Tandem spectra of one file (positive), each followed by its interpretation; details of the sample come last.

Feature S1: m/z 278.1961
strong (>30%): 59.050 [C3H7O+] 125.096 [C8H13O+] 143.107 [C8H15O2+]
medium (5-30%): 71.049 [C4H7O+] 81.070 [C6H9+] 83.049 [C5H7O+] 85.065 [C5H9O+] 97.101 [C7H13+] 99.044 [C5H7O2+] 107.086 [C8H11+] 109.065 [C7H9O+] 120.081 123.081 [C8H11O+] 137.046 207.138 [C13H19O2+ loss of H9NO3] 218.081 243.159 [C13H23O4+ loss of H2O + NH3] 260.091
Result: C13H28NO5+; most likely C13H24O5 as [M+NH4]+. No structure assigned. Confidence 0.96. Eluted at 167 s.

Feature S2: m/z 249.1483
strong (>30%): 131.086 [C10H11+] 159.080 [C11H11O+ loss of C4H10O2] 187.076 [C12H11O2+ loss of C3H10O] 189.091 [C12H13O2+ loss of C3H8O] 204.078
medium (5-30%): 129.070 [C10H9+] 143.086 [C11H11+] 144.057 [C10H8O+•] 145.065 [C10H9O+] 157.065 160.084 161.096 [C11H13O+ loss of C4H8O2] 171.081 [C12H11O+ loss of C3H10O2] 188.078 199.076 216.078 221.117 [C13H17O3+ loss of C2H4] 231.101
Result: Ion formula C15H21O3+; adduct and structure open. Confidence 1.00. Eluted at 167 s.

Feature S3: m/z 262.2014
strong (>30%): 109.101 [C8H13+] 127.112 [C8H15O+] 151.112 [C10H15O+] 209.154 [C13H21O2+ loss of 2 H2O + NH3] 227.164 [C13H23O3+ loss of H2O + NH3]
medium (5-30%): 71.049 [C4H7O+] 99.044 [C5H7O2+] 99.080 [C6H11O+] 110.105 123.081 [C8H11O+] 127.076 [C7H11O2+] 133.101 [C10H13+] 149.133 [C11H17+] 169.122 [C10H17O2+ loss of C3H11NO2] 173.133 [C13H17+ loss of H11NO4] 191.143 [C13H19O+ loss of H9NO3] 210.157 228.167
Result: C13H28NO4+; most likely C13H24O4 as [M+NH4]+. No structure assigned. Confidence 0.99. Eluted at 167 s.
Chance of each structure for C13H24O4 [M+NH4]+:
  CC(=O)CCC(O)C1(C)CCC(C(C)(C)O)O1: 0.11
  other: 0.89

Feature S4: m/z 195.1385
strong (>30%): 89.060 135.117 [C10H15+ loss of C2H4O2] 151.076 [C9H11O2+ loss of C3H8] 159.117 [C12H15+ loss of 2 H2O] 177.128 [C12H17O+ loss of H2O] 195.138 [precursor]
medium (5-30%): 93.070 [C7H9+] 97.028 [C5H5O2+ loss of C7H14] 107.086 [C8H11+ loss of C4H8O2] 109.065 [C7H9O+ loss of C5H10O] 114.128 119.086 [C9H11+ loss of C3H8O2] 121.101 [C9H13+ loss of C3H6O2] 133.101 [C10H13+ loss of C2H6O2] 135.081 [C9H11O+ loss of C3H8O] 137.096 [C9H13O+ loss of C3H6O] 149.096 [C10H13O+ loss of C2H6O] 179.070
Result: Ion formula C12H19O2+; adduct and structure open. Confidence 0.92. Eluted at 168 s.

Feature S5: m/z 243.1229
strong (>30%): 59.050 [C3H7O+] 95.049 [C6H7O+] 99.044 [C5H7O2+] 101.060 [C5H9O2+] 179.107 [C11H15O2+ loss of CH2O2 + H2O] 183.102 [C10H15O3+ loss of C2H4O2] 207.102 [C12H15O3+ loss of 2 H2O]
medium (5-30%): 71.049 [C4H7O+] 81.070 [C6H9+] 107.086 [C8H11+] 119.086 [C9H11+] 123.081 [C8H11O+] 125.096 [C8H13O+] 143.107 [C8H15O2+] 149.096 [C10H13O+ loss of C2H6O4] 161.096 [C11H13O+ loss of CH6O4] 165.091 [C10H13O2+ loss of C2H6O3] 207.138
Result: Ion formula C12H19O5+; adduct and structure open. Confidence 1.00. Eluted at 168 s.

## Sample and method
Organism or sample type: Homo sapiens
Mass spectrometer: Q Exactive
Study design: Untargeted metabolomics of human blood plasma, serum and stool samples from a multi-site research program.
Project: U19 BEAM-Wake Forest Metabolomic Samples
